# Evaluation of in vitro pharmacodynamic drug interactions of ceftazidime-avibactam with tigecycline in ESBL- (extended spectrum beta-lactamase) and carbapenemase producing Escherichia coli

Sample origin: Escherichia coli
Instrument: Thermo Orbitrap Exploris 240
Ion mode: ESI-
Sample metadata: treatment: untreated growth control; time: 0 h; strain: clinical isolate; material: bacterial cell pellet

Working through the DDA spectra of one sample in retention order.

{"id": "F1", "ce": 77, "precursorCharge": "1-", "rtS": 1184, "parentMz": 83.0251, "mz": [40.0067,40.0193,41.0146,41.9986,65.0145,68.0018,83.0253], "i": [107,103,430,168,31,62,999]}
The ion is C3H3N2O-. Estimated probability 1.00.
Peak assignments: 40.0193 C2H2N- (HNCO lost) | 41.9986 CNO- (C2H3N lost) | 65.0145 C3HN2- (H2O lost) | 68.0018 C2N2O-• | 83.0253 C3H3N2O- (precursor)

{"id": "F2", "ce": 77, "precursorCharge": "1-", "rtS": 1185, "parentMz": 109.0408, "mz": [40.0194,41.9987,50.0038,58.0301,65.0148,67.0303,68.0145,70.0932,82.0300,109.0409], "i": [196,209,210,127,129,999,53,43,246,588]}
Ion C5H5N2O-, likely [M-H]- of C5H6N2O; structure open. Estimated probability 0.99.
Ranked candidates for C5H6N2O [M-H]-: N-[(Z)-2-cyanoethenyl]acetamide, CC(=O)NC=CC#N 0.30 | N-(1-cyanoethenyl)acetamide, C=C(C#N)NC(C)=O 0.08 | something else 0.62
Peak assignments: 40.0194 C2H2N- (C3H3NO lost) | 41.9987 CNO- (C4H5N lost) | 50.0038 C3N- (C2H5NO lost) | 65.0148 C3HN2- (C2H4O lost) | 67.0303 C3H3N2- (C2H2O lost) | 68.0145 C3H2NO- (C2H3N lost) | 82.0300 C4H4NO- (HCN lost) | 109.0409 C5H5N2O- (precursor)

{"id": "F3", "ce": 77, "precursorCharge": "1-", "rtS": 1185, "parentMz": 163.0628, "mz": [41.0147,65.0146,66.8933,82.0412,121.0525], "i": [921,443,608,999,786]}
Ion C7H7N4O-, likely [M-H]- of C7H8N4O; structure open. Estimated probability 0.84.
Ranked candidates for C7H8N4O [M-H]-: 2,5-dimethyl-1H-[1,2,4]triazolo[1,5-a]pyrimidin-7-one, Cc1cc(=O)n2[nH]c(C)nc2n1 0.08 | 3,7-dimethyl-1H-[1,2,4]triazolo[4,3-a]pyrimidin-5-one, Cc1cc(=O)n2c(C)n[nH]c2n1 0.05 | 3-amino-N-prop-2-ynyl-1H-pyrazole-5-carboxamide, C#CCNC(=O)c1cc(N)n[nH]1 0.04 | something else 0.83
Peak assignments: 65.0146 C3HN2- (C4H6N2O lost) | 82.0412 C3H4N3- (C4H3NO lost) | 121.0525 C5H5N4- (C2H2O lost)

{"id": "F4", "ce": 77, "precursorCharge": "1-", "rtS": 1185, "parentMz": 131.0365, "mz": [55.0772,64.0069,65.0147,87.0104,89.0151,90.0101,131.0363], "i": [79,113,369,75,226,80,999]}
The ion is C6H3N4-. Estimated probability 1.00.
Peak assignments: 64.0069 C3N2-• | 65.0147 C3HN2- (C3H2N2 lost) | 90.0101 C4N3- (C2H3N lost) | 131.0363 C6H3N4- (precursor)

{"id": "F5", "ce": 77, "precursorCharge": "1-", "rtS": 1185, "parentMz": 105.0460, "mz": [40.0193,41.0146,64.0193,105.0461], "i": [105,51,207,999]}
The ion is C6H5N2-. Estimated probability 0.98.
Peak assignments: 40.0193 C2H2N- (C4H3N lost) | 64.0193 C4H2N- (C2H3N lost) | 105.0461 C6H5N2- (precursor)

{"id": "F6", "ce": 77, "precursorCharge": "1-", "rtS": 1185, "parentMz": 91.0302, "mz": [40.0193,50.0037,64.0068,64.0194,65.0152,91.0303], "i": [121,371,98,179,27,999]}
The ion is C5H3N2-. Estimated probability 1.00.
Peak assignments: 50.0037 C3N- (C2H3N lost) | 64.0068 C3N2-• | 64.0194 C4H2N- (HCN lost) | 65.0152 C3HN2- (C2H2 lost) | 91.0303 C5H3N2- (precursor)

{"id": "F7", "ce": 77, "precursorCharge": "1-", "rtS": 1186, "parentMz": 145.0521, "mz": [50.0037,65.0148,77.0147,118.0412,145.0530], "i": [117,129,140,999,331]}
Ion C7H5N4-, likely [M-H]- of C7H6N4; structure open. Estimated probability 0.99.
Peak assignments: 50.0037 C3N- (C4H5N3 lost) | 65.0148 C3HN2- (C4H4N2 lost) | 77.0147 C4HN2- (C3H4N2 lost) | 118.0412 C6H4N3- (HCN lost) | 145.0530 C7H5N4- (precursor)

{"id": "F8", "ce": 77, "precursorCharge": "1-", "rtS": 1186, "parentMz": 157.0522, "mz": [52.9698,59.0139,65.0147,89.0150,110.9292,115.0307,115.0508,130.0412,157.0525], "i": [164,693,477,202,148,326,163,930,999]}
Ion C8H5N4-, likely [M-H]- of C8H6N4; structure open. Estimated probability 0.91.
Ranked candidates for C8H6N4 [M-H]-: [3-(cyanoamino)phenyl]cyanamide, N#CNc1cccc(NC#N)c1 0.06 | [2-(cyanoamino)phenyl]cyanamide, N#CNc1ccccc1NC#N 0.06 | quinoxaline-2,3-diimine, N=C1N=c2ccccc2=NC1=N 0.05 | [4-(cyanoamino)phenyl]cyanamide, N#CNc1ccc(NC#N)cc1 0.04 | something else 0.79
Peak assignments: 65.0147 C3HN2- (C5H4N2 lost) | 130.0412 C7H4N3- (HCN lost) | 157.0525 C8H5N4- (precursor)

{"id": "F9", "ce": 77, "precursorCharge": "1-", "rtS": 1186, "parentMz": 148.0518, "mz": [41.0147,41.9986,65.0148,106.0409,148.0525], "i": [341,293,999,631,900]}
Ion C7H6N3O-, likely [M-H]- of C7H7N3O; structure open. Estimated probability 0.93.
Ranked candidates for C7H7N3O [M-H]-: 1-(2-oxopropyl)pyrazole-4-carbonitrile, CC(=O)Cn1cc(C#N)cn1 0.06 | 7-methyl-8H-imidazo[1,2-a]pyrimidin-5-one, Cc1cc(=O)n2ccnc2[nH]1 0.03 | 5-methyl-1H-pyrazolo[1,5-a]pyrimidin-7-one, Cc1cc(=O)n2[nH]ccc2n1 0.03 | something else 0.88
Peak assignments: 41.9986 CNO- (C6H6N2 lost) | 65.0148 C3HN2- (C4H5NO lost) | 106.0409 C5H4N3- (C2H2O lost) | 148.0525 C7H6N3O- (precursor)

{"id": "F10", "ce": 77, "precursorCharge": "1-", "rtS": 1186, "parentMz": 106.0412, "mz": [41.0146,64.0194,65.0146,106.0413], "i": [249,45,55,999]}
Ion C5H4N3-, likely [M-H]- of C5H5N3; structure open. Estimated probability 0.90.
Ranked candidates for C5H5N3 [M-H]-: 5-ethynyl-1H-imidazol-2-amine, C#Cc1cnc(N)[nH]1 0.10 | CC(CC#N)=NC#N (in silico) 0.04 | something else 0.86
Peak assignments: 64.0194 C4H2N- (CH2N2 lost) | 65.0146 C3HN2- (C2H3N lost) | 106.0413 C5H4N3- (precursor)

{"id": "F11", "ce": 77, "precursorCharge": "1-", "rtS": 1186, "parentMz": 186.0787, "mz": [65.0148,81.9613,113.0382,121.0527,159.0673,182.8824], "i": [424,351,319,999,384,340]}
Ion C9H8N5-, likely [M-H]- of C9H9N5; structure open. Estimated probability 0.92.
Peak assignments: 65.0148 C3HN2- (C6H7N3 lost) | 121.0527 C5H5N4- (C4H3N lost) | 159.0673 C8H7N4- (HCN lost)

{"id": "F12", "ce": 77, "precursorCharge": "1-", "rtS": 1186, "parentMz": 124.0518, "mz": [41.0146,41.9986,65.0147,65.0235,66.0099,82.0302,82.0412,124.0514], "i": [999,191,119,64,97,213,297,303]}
The ion is C5H6N3O-. Estimated probability 1.00.
Peak assignments: 41.9986 CNO- (C4H6N2 lost) | 65.0147 C3HN2- (C2H5NO lost) | 82.0302 C4H4NO- (CH2N2 lost) | 82.0412 C3H4N3- (C2H2O lost) | 124.0514 C5H6N3O- (precursor)

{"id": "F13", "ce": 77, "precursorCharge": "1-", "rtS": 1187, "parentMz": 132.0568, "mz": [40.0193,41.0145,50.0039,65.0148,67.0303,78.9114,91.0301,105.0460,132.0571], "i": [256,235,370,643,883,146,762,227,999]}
The ion is C7H6N3-. Estimated probability 1.00.
Peak assignments: 40.0193 C2H2N- (C5H4N2 lost) | 50.0039 C3N- (C4H6N2 lost) | 65.0148 C3HN2- (C4H5N lost) | 67.0303 C3H3N2- (C4H3N lost) | 91.0301 C5H3N2- (C2H3N lost) | 105.0460 C6H5N2- (HCN lost) | 132.0571 C7H6N3- (precursor)

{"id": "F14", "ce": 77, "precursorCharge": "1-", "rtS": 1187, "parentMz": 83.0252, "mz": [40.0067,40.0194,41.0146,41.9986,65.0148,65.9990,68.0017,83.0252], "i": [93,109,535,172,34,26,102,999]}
The ion is C3H3N2O-. Estimated probability 1.00.
Peak assignments: 40.0194 C2H2N- (HNCO lost) | 41.9986 CNO- (C2H3N lost) | 65.0148 C3HN2- (H2O lost) | 65.9990 C3NO- (NH3 lost) | 68.0017 C2N2O-• | 83.0252 C3H3N2O- (precursor)

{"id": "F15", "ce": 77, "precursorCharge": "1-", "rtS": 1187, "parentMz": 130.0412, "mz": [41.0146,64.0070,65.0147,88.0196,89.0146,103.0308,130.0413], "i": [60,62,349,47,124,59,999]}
The ion is C7H4N3-. Estimated probability 1.00.
Peak assignments: 64.0070 C3N2-• | 65.0147 C3HN2- (C4H3N lost) | 130.0413 C7H4N3- (precursor)

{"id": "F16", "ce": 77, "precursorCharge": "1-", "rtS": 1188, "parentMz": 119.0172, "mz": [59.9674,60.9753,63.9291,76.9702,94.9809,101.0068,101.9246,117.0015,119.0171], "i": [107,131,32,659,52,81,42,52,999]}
Tentative composition C4H7O2S-. Estimated probability 0.51.
Peak assignments: 60.9753 CHOS- (C3H6O lost) | 76.9702 CHO2S- (C3H6 lost) | 101.0068 C4H5OS- (H2O lost) | 119.0171 C4H7O2S- (precursor)

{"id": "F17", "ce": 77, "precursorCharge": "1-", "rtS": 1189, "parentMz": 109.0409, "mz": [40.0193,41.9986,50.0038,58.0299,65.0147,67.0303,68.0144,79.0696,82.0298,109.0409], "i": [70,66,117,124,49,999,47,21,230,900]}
Ion C5H5N2O-, likely [M-H]- of C5H6N2O; structure open. Estimated probability 0.99.
Ranked candidates for C5H6N2O [M-H]-: N-[(Z)-2-cyanoethenyl]acetamide, CC(=O)NC=CC#N 0.30 | N-(1-cyanoethenyl)acetamide, C=C(C#N)NC(C)=O 0.08 | something else 0.62
Peak assignments: 40.0193 C2H2N- (C3H3NO lost) | 41.9986 CNO- (C4H5N lost) | 50.0038 C3N- (C2H5NO lost) | 65.0147 C3HN2- (C2H4O lost) | 67.0303 C3H3N2- (C2H2O lost) | 68.0144 C3H2NO- (C2H3N lost) | 82.0298 C4H4NO- (HCN lost) | 109.0409 C5H5N2O- (precursor)

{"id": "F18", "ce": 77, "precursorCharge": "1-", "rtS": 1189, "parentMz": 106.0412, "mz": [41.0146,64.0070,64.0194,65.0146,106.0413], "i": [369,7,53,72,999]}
Ion C5H4N3-, likely [M-H]- of C5H5N3; structure open. Estimated probability 0.90.
Ranked candidates for C5H5N3 [M-H]-: 5-ethynyl-1H-imidazol-2-amine, C#Cc1cnc(N)[nH]1 0.10 | CC(CC#N)=NC#N (in silico) 0.04 | something else 0.86
Peak assignments: 64.0194 C4H2N- (CH2N2 lost) | 65.0146 C3HN2- (C2H3N lost) | 106.0413 C5H4N3- (precursor)

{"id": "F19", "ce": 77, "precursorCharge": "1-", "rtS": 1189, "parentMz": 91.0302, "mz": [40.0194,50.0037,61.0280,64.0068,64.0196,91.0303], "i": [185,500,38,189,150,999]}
The ion is C5H3N2-. Estimated probability 1.00.
Peak assignments: 50.0037 C3N- (C2H3N lost) | 64.0068 C3N2-• | 64.0196 C4H2N- (HCN lost) | 91.0303 C5H3N2- (precursor)

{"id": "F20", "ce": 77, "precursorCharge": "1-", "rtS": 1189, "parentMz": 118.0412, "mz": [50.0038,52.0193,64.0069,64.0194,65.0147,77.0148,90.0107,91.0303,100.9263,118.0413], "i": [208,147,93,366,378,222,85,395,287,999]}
The ion is C6H4N3-. Estimated probability 1.00.
Peak assignments: 50.0038 C3N- (C3H4N2 lost) | 52.0193 C3H2N- (C3H2N2 lost) | 64.0069 C3N2-• | 64.0194 C4H2N- (C2H2N2 lost) | 65.0147 C3HN2- (C3H3N lost) | 77.0148 C4HN2- (C2H3N lost) | 90.0107 C4N3- (C2H4 lost) | 91.0303 C5H3N2- (HCN lost) | 118.0413 C6H4N3- (precursor)
